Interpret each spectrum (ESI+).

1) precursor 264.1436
**TOP** 200.1276 [C10H18NO3+ (CH2O2 + H2O lost)]
**HIGH** 131.0572
**MID** 86.0971 [C5H12N+], 87.0320, 98.0964 [C6H12N+], 128.1062 [C7H14NO+], 144.0651 [C6H10NO3+], 182.1168 [C10H16NO2+ (CH6O4 lost)], 201.1300, 218.1385 [C10H20NO4+ (CH2O2 lost)], 228.1220 [C11H18NO4+ (2 H2O lost)], 244.1537, 246.1328 [C11H20NO5+ (H2O lost)]
**LOW** 126.0542
ID: Likely formula C11H21NO6 ([M+H]+, ion C11H22NO6+). Class: Carboxylic acids and derivatives. (p = 0.98). Retention time: 25 s.
Candidates for C11H21NO6 [M+H]+, with the chance of each: CC(C)CC(NCC(=O)C(O)C(O)CO)C(=O)O: 19%; CC(C)CC(NCC1(O)OCC(O)C1O)C(=O)O (in silico): 16%; not listed: 65%

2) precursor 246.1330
**TOP** 200.1280 [C10H18NO3+ (CH2O2 lost)]
**HIGH** 131.0574, 182.1167 [C10H16NO2+ (CH2O2 + H2O lost)]
**MID** 87.0311, 110.0604 [C6H8NO+], 122.0971, 128.0714, 128.1056, 140.1081, 144.0650 [C6H10NO3+], 156.9809, 164.1065 [C10H14NO+ (CH6O4 lost)], 201.1295, 228.1192
ID: Likely formula C11H19NO5 ([M+H]+, ion C11H20NO5+). Class: Carboxylic acids and derivatives. (p = 0.93). Retention time: 25 s.
Candidates for C11H19NO5 [M+H]+, with the chance of each: CC(C)CC(C(=O)O)N1CC(O)CC1C(=O)O: 41%; CC(=O)C(CCC(=O)O)NC(C(=O)O)C(C)C (in silico): 3%; not listed: 56%

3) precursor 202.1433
**TOP** 156.1382 [C9H18NO+ (CH2O2 lost)]
**MID** 70.0665, 85.0883, 98.9757, 136.1120 [C9H14N+ (CH6O3 lost)], 138.1266 [C9H16N+ (CH2O2 + H2O lost)], 157.1405
**LOW** 82.0657 [C5H8N+], 84.0815, 96.0814 [C6H10N+], 100.0760 [C5H10NO+], 110.0987, 149.0117, 156.1025
ID: Likely formula C10H19NO3 ([M+H]+, ion C10H20NO3+). Class: Carboxylic acids and derivatives. (p = 0.95). Retention time: 28 s.
Candidates for C10H19NO3 [M+H]+, with the chance of each: CC(=O)C(C)NC(CC(C)C)C(=O)O (in silico): 8%; CCC(C)C(NC(C)C(C)=O)C(=O)O (in silico): 7%; not listed: 85%

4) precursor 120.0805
**TOP** 103.0543 [C8H7+ (NH3 lost)]
**HIGH** 77.0390 [C6H5+ (C2H5N lost)], 91.0542 [C7H7+ (CH3N lost)], 95.0491, 105.0441
**MID** 102.0470 [C8H6+•], 104.0575, 106.0471, 118.0644, 120.0806 [C8H10N+ precursor]
**LOW** 65.0408, 78.0446, 92.0567, 96.0523
ID: Composition C8H10N+; not identified further. (p = 1.00). Retention time: 30 s.

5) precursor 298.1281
**TOP** 234.1120 [C13H16NO3+ (CH2O2 + H2O lost)]
**HIGH** 120.0805 [C8H10N+], 131.0568, 132.0807 [C9H10N+]
**MID** 87.0316, 103.0545 [C8H7+], 130.0649 [C9H8N+], 144.0802 [C10H10N+], 156.0802 [C11H10N+], 162.0914 [C10H12NO+], 216.1020 [C13H14NO2+ (CH6O4 lost)], 235.1162, 262.1071 [C14H16NO4+ (2 H2O lost)], 280.1176 [C14H18NO5+ (H2O lost)]
ID: Likely formula C14H19NO6 ([M+H]+, ion C14H20NO6+). Class: Carboxylic acids and derivatives. (p = 0.99). Retention time: 32 s.
Candidates for C14H19NO6 [M+H]+, with the chance of each: O=C(O)C(Cc1ccccc1)NCC1(O)OCC(O)C1O: 28%; O=CC(NC(Cc1ccccc1)C(=O)O)C(O)C(O)CO (in silico): 5%; O=C(O)C(Cc1ccccc1)N=CC(O)C(O)C(O)CO (in silico): 3%; not listed: 64%

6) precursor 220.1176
**TOP** 124.0754 [C7H10NO+ (C2H8O4 lost)]
**HIGH** 90.0552 [C3H8NO2+], 95.0492 [C6H7O+], 98.0235 [C4H4NO2+], 142.0858 [C7H12NO2+ (C2H6O3 lost)]
**MID** 70.0306, 85.0654 [C5H9O+], 96.0814 [C6H10N+], 113.0607, 114.0370, 116.0332 [C4H6NO3+ (*C(=O)NCCC(=O)O)], 167.0241, 184.0974, 202.1072 [C9H16NO4+ (H2O lost)]
ID: Best structure, with high confidence: pantothenic acid, CC(C)(CO)C(O)C(=O)NCCC(=O)O (C9H17NO5, [M+H]+). Class: Organooxygen compounds. (p = 0.92). Retention time: 36 s.
Candidates for C9H17NO5 [M+H]+, with the chance of each: pantothenic acid, CC(C)(CO)C(O)C(=O)NCCC(=O)O: 92%; not listed: 8%

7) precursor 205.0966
**TOP** 118.0646 [C8H8N+ (*c1c[nH]c2ccccc12)], 146.0595 [C9H8NO+ (C2H5NO lost)]
**HIGH** 132.0798 [C9H10N+ (*Cc1c[nH]c2ccccc12)], 143.0728 [C10H9N+•], 144.0797 [C10H10N+ (CH3NO2 lost)]
**MID** 91.0540 [C7H7+], 115.0541 [C9H7+ (C2H6N2O2 lost)], 117.0576 [C8H7N+•], 119.0679, 130.0647 [C9H8N+ indolylmethyl (quinolinium)], 142.0644 [C10H8N+ (CH5NO2 lost)], 159.0916 [C10H11N2+ tryptophan immonium], 170.0600 [C11H8NO+ (H2O + NH3 lost)], 188.0705 [C11H10NO2+ (NH3 lost)]
ID: Tryptophan, C11H12N2O2, [M+H]+, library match (level 2). SMILES NC(Cc1c[nH]c2ccccc12)C(=O)O Regioisomers cannot be ruled out by MS2. Compound class: Organoheterocyclic compounds > Indoles and derivatives. Retention time: 54 s.

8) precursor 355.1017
**TOP** 163.0385 [C9H7O3+]
**MID** 120.0808, 135.0440 [C8H7O2+], 145.0282 [C9H5O2+], 164.0424
**LOW** 117.0334 [C8H5O+], 132.0800, 136.0497, 147.0413, 154.1239, 165.0569, 211.0281, 292.1143, 320.1129
ID: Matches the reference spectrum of Chlorogenic Acid. Formula C16H18O9, ion [M+H]+, structure O=C(C=Cc1ccc(O)c(O)c1)OC1CC(O)(C(=O)O)CC(O)C1O. The isomer Cryptochlorogenic acid (O=C(C=Cc1ccc(O)c(O)c1)OC1C(O)CC(O)(C(=O)O)CC1O) fits about as well. Belongs to Organic oxygen compounds / Organooxygen compounds. Retention time: 58 s.

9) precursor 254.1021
**TOP** 129.0694 [C10H9+], 144.0807 [C10H10N+], 172.0747 [C11H10NO+ (CH6O4 lost)]
**HIGH** 117.0698 [C9H9+], 135.0797 [C9H11O+], 190.0859 [C11H12NO2+ (CH2O2 + H2O lost)]
**MID** 74.0246, 91.0543 [C7H7+], 128.0613 [C10H8+•], 145.0646 [C10H9O+], 145.0820, 146.0956 [C10H12N+], 154.0650 [C11H8N+], 155.0600
ID: Likely formula C12H15NO5 ([M+H]+, ion C12H16NO5+). (p = 0.99). Retention time: 61 s.
Candidates for C12H15NO5 [M+H]+, with the chance of each: 4-amino-2-benzyl-2-hydroxypentanedioic acid, NC(CC(O)(Cc1ccccc1)C(=O)O)C(=O)O: 30%; NC(C(=O)O)C(O)C(Cc1ccccc1)C(=O)O (in silico): 4%; 3-amino-2-hydroxy-2-(2-phenylethyl)butanedioic acid, NC(C(=O)O)C(O)(CCc1ccccc1)C(=O)O: 4%; not listed: 62%

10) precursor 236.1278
**TOP** 119.0725 [C8H9N+•]
**HIGH** 190.1225 [C12H16NO+ (CH2O2 lost)]
**MID** 91.0547 [C7H7+], 103.0540 [C8H7+], 105.0698 [C8H9+], 107.0488 [C7H7O+], 118.0652 [C8H8N+], 120.0792, 157.0878, 172.1118 [C12H14N+ (CH2O2 + H2O lost)], 191.1248
**LOW** 131.0845 [C10H11+], 156.0813 [C11H10N+ (C2H8O3 lost)], 164.9841
ID: Likely formula C13H17NO3 ([M+H]+, ion C13H18NO3+). Class: Carboxylic acids and derivatives. (p = 0.94). Retention time: 64 s.
Candidates for C13H17NO3 [M+H]+, with the chance of each: CC(=O)C(C)NC(Cc1ccccc1)C(=O)O (in silico): 19%; not listed: 81%

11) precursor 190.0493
**TOP** 162.0547 [C9H8NO2+ (CO lost)]
**MID** 89.0392 [C7H5+], 116.0494 [C8H6N+ (C2H2O3 lost)], 144.0441 [C9H6NO+ (CH2O2 lost)], 163.0581
**LOW** 145.0483
ID: C10H7NO3, seen as [M+H]+. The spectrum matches Kynurenic acid, O=C(O)c1cc(=O)c2ccccc2[nH]1 (MSI level 2). The isomer 1-oxo-1,2-dihydroisoquinoline-3-carboxylic acid (O=C(O)c1cc2ccccc2c(=O)[nH]1) fits about as well. (Quinolines and derivatives). Retention time: 74 s.

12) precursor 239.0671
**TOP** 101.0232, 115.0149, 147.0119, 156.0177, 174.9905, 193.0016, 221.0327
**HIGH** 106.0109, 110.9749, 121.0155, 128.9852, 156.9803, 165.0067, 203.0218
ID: Unassigned. Retention time: 97 s.

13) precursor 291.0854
**TOP** 123.0437 [C7H7O2+], 139.0389 [C7H7O3+]
**HIGH** 147.0442 [C9H7O2+], 164.9837
**MID** 111.0438 [C6H7O2+], 116.9629, 119.0500, 134.9739, 140.0414, 146.9741, 161.0607, 179.0700 [C10H11O3+], 189.0533 [C11H9O3+], 207.0651 [C11H11O4+ (C4H4O2 lost)]
ID: Putatively epicatechin (C15H14O6, [M+H]+): Oc1cc(O)c2c(c1)OC(c1ccc(O)c(O)c1)C(O)C2 Ambiguous: 3`,4,4`,5,7-Pentahydroxyflavan (Oc1cc(O)c2c(c1)OC(c1ccc(O)c(O)c1)CC2O) fits too. (Flavonoids). Retention time: 103 s.

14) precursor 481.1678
**TOP** 437.1786 [C20H30NaO9+ (CO2 lost)], 481.1677 [C21H30NaO11+ precursor]
**MID** 438.1805
**LOW** 102.0939, 217.1237, 221.0325, 249.0711, 257.1177 [C16H17O3+], 275.1040, 275.1260, 309.1070, 319.1130, 439.1902
ID: Likely formula C21H30O11 ([M+Na]+, ion C21H30NaO11+). Another ion of the same compound would help confirm this. (p = 0.92). Retention time: 108 s.

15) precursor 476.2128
**TOP** 199.1113 [C14H15O+]
**HIGH** 123.0802 [C8H11O+], 215.1074, 217.1217 [C14H17O2+], 261.1110 [C15H17O4+]
**MID** 171.1163 [C13H15+], 189.1279 [C13H17O+], 197.0949 [C14H13O+], 200.1122, 216.1087, 218.1256, 243.1019 [C15H15O3+], 262.1145, 437.1779
ID: Likely formula C21H30O11 ([M+NH4]+, ion C21H34NO11+). (p = 0.99). Retention time: 110 s.
Candidates for C21H30O11 [M+NH4]+, with the chance of each: CC(C=CC1(O)C2(C)CC(OC3OC(CO)C(O)C(O)C3O)CC1(C)C(=O)O2)=CC(=O)O: 20%; CC1C(OC2OC(CO)C(O)C(O)C2O)CCC2(C)C(O)c3ccoc3C(O)(C(=O)O)C12: 15%; CC(C=CC1(O)C2(C)CC(OCC3OC(O)C(O)C(O)C3O)CC1(C)C(=O)O2)=CC(=O)O: 14%; not listed: 51%

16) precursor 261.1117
**TOP** 123.0803 [C8H11O+], 156.0925 [C12H12+•]
**HIGH** 143.0853 [C11H11+], 171.1164 [C13H15+ (C2H2O4 lost)], 199.1117 [C14H15O+ (CH2O3 lost)]
**MID** 107.0857 [C8H11+], 108.0560 [C7H8O+•], 119.0842, 131.0846 [C10H11+], 135.0808 [C9H11O+], 141.0689 [C11H9+], 142.0764 [C11H10+•], 157.0968, 184.0881 [C13H12O+•]
ID: Composition C15H17O4+; not identified further. (p = 1.00) Co-elutes with scan 15, which gives this ion as a fragment: possibly formed in the source. Retention time: 111 s.

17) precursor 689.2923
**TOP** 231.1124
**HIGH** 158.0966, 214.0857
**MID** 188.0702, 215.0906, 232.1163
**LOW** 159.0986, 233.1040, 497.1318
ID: No annotation. Retention time: 114 s.

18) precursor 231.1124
**TOP** 158.0961 [C11H12N+ (C2H3NO2 lost)]
**HIGH** 143.0725 [C10H9N+•], 168.0802 [C12H10N+ (CH5NO2 lost)]
**MID** 118.0644 [C8H8N+], 130.0648 [C9H8N+ indolylmethyl (quinolinium)], 144.0790, 146.0597 [C9H8NO+ (C4H7NO lost)], 154.0641 [C11H8N+ (C2H7NO2 lost)], 156.0801 [C11H10N+ (C2H5NO2 lost)], 157.0879 [C11H11N+•], 159.0996, 169.0857
**LOW** 167.0721, 188.0700 [C11H10NO2+ (C2H5N lost)]
ID: Neutral formula C13H14N2O2 ([M+H]+); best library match Tetrahydroharman-3-carboxylic acid, SMILES CC1NC(C(=O)O)Cc2c1[nH]c1ccccc21. Compound class: Harmala alkaloids. Co-elutes with scan 17, which gives this ion as a fragment: possibly formed in the source. Retention time: 114 s.

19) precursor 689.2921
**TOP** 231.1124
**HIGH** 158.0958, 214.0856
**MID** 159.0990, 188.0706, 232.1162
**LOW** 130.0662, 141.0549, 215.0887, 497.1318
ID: Unknown. Retention time: 115 s.

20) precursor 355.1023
**TOP** 163.0387 [C9H7O3+]
**MID** 135.0434 [C8H7O2+], 145.0283 [C9H5O2+], 164.0419
**LOW** 117.0329 [C8H5O+]
ID: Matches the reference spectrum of Chlorogenic Acid. Formula C16H18O9, ion [M+H]+, structure OC1(C(=O)O)CC(O)C(O)C(OC(=O)C=Cc2ccc(O)c(O)c2)C1. Alternative with the same formula: Cryptochlorogenic acid (O=C(C=Cc1ccc(O)c(O)c1)OC1C(O)CC(O)(C(=O)O)CC1O). Class: Organic oxygen compounds > Organooxygen compounds. Retention time: 127 s.

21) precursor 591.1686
**TOP** 307.0789
**HIGH** 185.0412 [C6H10NaO5+]
**MID** 145.0257 [C7H6NaO2+], 163.0382 [C9H7O3+], 308.0833
**LOW** 186.0446, 309.0874
ID: Composition C26H32NaO14+; not identified further. (p = 0.96). Retention time: 133 s.

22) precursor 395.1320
**TOP** 232.0709 [C11H13NaO4+•], 395.1312 [C17H24NaO9+ precursor]
**HIGH** 233.0772
**MID** 120.0805, 133.0645, 136.0746, 161.0607, 185.0386, 217.0483 [C12H9O4+], 237.0268, 273.0847, 364.1097
ID: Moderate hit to Syringin, COc1cc(C=CCO)cc(OC)c1OC1OC(CO)C(O)C(O)C1O; C17H24O9 as [M+Na]+. The formula is firmer than the structure. Belongs to Organooxygen compounds. Retention time: 141 s.

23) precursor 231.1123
**TOP** 158.0961 [C11H12N+ (C2H3NO2 lost)]
**HIGH** 143.0726 [C10H9N+•], 168.0798 [C12H10N+ (CH5NO2 lost)]
**MID** 130.0650 [C9H8N+ indolylmethyl (quinolinium)], 144.0795 [C10H10N+ (C3H5NO2 lost)], 146.0601 [C9H8NO+ (C4H7NO lost)], 154.0651 [C11H8N+ (C2H7NO2 lost)], 156.0804 [C11H10N+ (C2H5NO2 lost)], 157.0878 [C11H11N+•], 159.0986
**LOW** 118.0656 [C8H8N+], 167.0718, 169.0859, 188.0695 [C11H10NO2+ (C2H5N lost)]
ID: [M+H]+, C13H14N2O2, CC1NC(C(=O)O)Cc2c1[nH]c1ccccc21, Tetrahydroharman-3-carboxylic acid [level 2]. Compound class: Alkaloids and derivatives / Harmala alkaloids. Retention time: 145 s.

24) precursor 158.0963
**TOP** 143.0724 [C10H9N+•]
**HIGH** 93.0214
**MID** 84.0152, 115.0561, 117.0571, 128.0485 [C9H6N+ (C2H6 lost)], 130.0655 [C9H8N+ (C2H4 lost)], 130.9993, 142.0256, 142.0641 [C10H8N+ (CH4 lost)], 144.0770, 149.0137, 156.0819, 158.0958 [C11H12N+ precursor]
ID: Composition C11H12N+; not identified further. Possibly formed in the source. (p = 1.00). Retention time: 146 s.

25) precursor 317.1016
**TOP** 165.0538 [C9H9O3+]
**HIGH** 123.0437 [C7H7O2+], 147.0431 [C9H7O2+]
**MID** 119.0491 [C8H7O+], 153.0542 [C8H9O3+], 161.0596 [C10H9O2+], 166.0575, 177.0532, 179.0697 [C10H11O3+], 207.0656 [C11H11O4+]
**LOW** 124.0472, 137.0599 [C8H9O2+], 140.0701, 158.0812
ID: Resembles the [M+H]+ spectrum of 3`,4,4`,5,7-Pentahydroxyflavan (Oc1cc(O)c2c(c1)OC(c1ccc(O)c(O)c1)CC2O, m/z 291.0863); the precursor differs by +C2H2. (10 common, 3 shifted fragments) Likely C17H16O6, observed as [M+H]+. Most simply C2H2 more (two carbons and a double bond), position undetermined. The formula is firmer than the structure. Retention time: 152 s.

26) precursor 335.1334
**TOP** 113.0225 [C5H5O3+], 159.1023
**HIGH** 85.0288 [C4H5O2+], 101.0236 [C4H5O3+], 141.0175 [C6H5O4+], 159.0288 [C6H7O5+]
**MID** 71.0142, 73.0292 [C3H5O2+], 103.0386 [C4H7O3+], 103.0752 [C5H11O2+], 131.0319, 164.9846, 201.1115 [C10H17O4+], 244.1192
ID: Composition C14H23O9+; not identified further. (p = 1.00). Retention time: 154 s.

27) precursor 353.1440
**TOP** 163.0386 [C9H7O3+]
**MID** 135.0436 [C8H7O2+], 141.0175 [C6H5O4+], 145.0281 [C9H5O2+], 159.1011 [C8H15O3+], 164.0419
**LOW** 117.0322 [C8H5O+], 177.1124
ID: Likely formula C14H24O10 ([M+H]+, ion C14H25O10+). (p = 0.98). Retention time: 158 s.

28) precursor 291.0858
**TOP** 123.0435 [C7H7O2+], 139.0388 [C7H7O3+]
**HIGH** 147.0432 [C9H7O2+]
**MID** 119.0486 [C8H7O+], 140.0421, 143.0486 [C10H7O+], 161.0597 [C10H9O2+], 165.0536 [C9H9O3+], 179.0696 [C10H11O3+], 189.0548 [C11H9O3+], 207.0652 [C11H11O4+ (C4H4O2 lost)]
**LOW** 102.0916, 124.0472, 202.1071
ID: [M+H]+, C15H14O6, Oc1cc(O)c2c(c1)OC(c1ccc(O)c(O)c1)C(O)C2, epicatechin [level 2] Could also be 3`,4,4`,5,7-Pentahydroxyflavan (Oc1cc(O)c2c(c1)OC(c1ccc(O)c(O)c1)CC2O). (Phenylpropanoids and polyketides > Flavonoids). Retention time: 160 s.

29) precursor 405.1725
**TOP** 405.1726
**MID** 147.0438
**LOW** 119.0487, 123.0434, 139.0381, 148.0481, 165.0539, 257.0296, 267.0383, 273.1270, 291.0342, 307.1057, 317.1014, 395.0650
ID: Unassigned. Retention time: 160 s.

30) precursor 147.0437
**TOP** 91.0542 [C7H7+ (C2O2 lost)]
**HIGH** 119.0490 [C8H7O+ (CO lost)]
**MID** 65.0402, 92.0584, 129.0442, 147.0433 [C9H7O2+ precursor]
**LOW** 75.0228, 101.0372, 118.0414
ID: Composition C9H7O2+; not identified further. (p = 1.00). Retention time: 161 s.

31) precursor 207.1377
**TOP** 95.0856 [C7H11+]
**HIGH** 105.0702 [C8H9+], 119.0849 [C9H11+ (C4H8O2 lost)], 123.0795 [C8H11O+ (C5H8O lost)], 149.0962 [C10H13O+ (C3H6O lost)]
**MID** 67.0557, 79.0545 [C6H7+], 91.0545 [C7H7+], 93.0702 [C7H9+], 103.0548 [C8H7+], 107.0855 [C8H11+], 121.1006 [C9H13+ (C4H6O2 lost)], 131.0853 [C10H11+ (C3H8O2 lost)], 159.0814
ID: Composition C13H19O2+; not identified further. (p = 1.00). Retention time: 165 s.

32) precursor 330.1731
**TOP** 167.1064 [C10H15O2+], 191.1425 [C13H19O+]
**HIGH** 121.1009 [C9H13+], 173.1320 [C13H17+], 209.1529 [C13H21O2+], 241.1255 [C13H21O2S+ (C3H7NO2 lost)]
**MID** 107.0858 [C8H11+], 125.0958 [C8H13O+], 133.1008 [C10H13+], 135.0801 [C9H11O+], 149.0961 [C10H13O+], 153.0908 [C9H13O2+], 163.1475 [C12H19+], 192.1458
ID: Composition C16H28NO4S+; not identified further. (p = 1.00). Retention time: 168 s.

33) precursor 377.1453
**TOP** 243.0872 [C12H11N4O2+ (*n1c2nc(=O)[nH]c(=O)c-2nc2cc(C)c(C)cc21)]
**HIGH** 377.1454 [C17H21N4O6+ precursor]
**MID** 172.0866 [C10H10N3+], 200.0818 [C11H10N3O+], 216.0763, 244.0905
**LOW** 190.0963, 198.0665 [C11H8N3O+], 359.1344 [C17H19N4O5+ (H2O lost)]
ID: Neutral formula C17H20N4O6 ([M+H]+); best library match Riboflavin, SMILES OCC(O)C(O)C(O)Cn1c2nc(=O)[nH]c(=O)c-2nc2cc(C)c(C)cc21. Stereochemistry is not determined. Class: Organoheterocyclic compounds > Pteridines and derivatives. Retention time: 168 s.

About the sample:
Source given for the study: food metagenome
MS platform: maXis
Time: day 21 of fermentation
Material: supernatant from fermenting juice
Latitude and longitude as deposited: 33.07 N, 116.59 W
Strain: apple variety Ribston Pippen
Extract: methanol
Method: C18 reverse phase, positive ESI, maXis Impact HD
Title: GFOP - Food - Plate1-26;28
Keywords: Food, Global FoodOmics, GFOP, Beverage
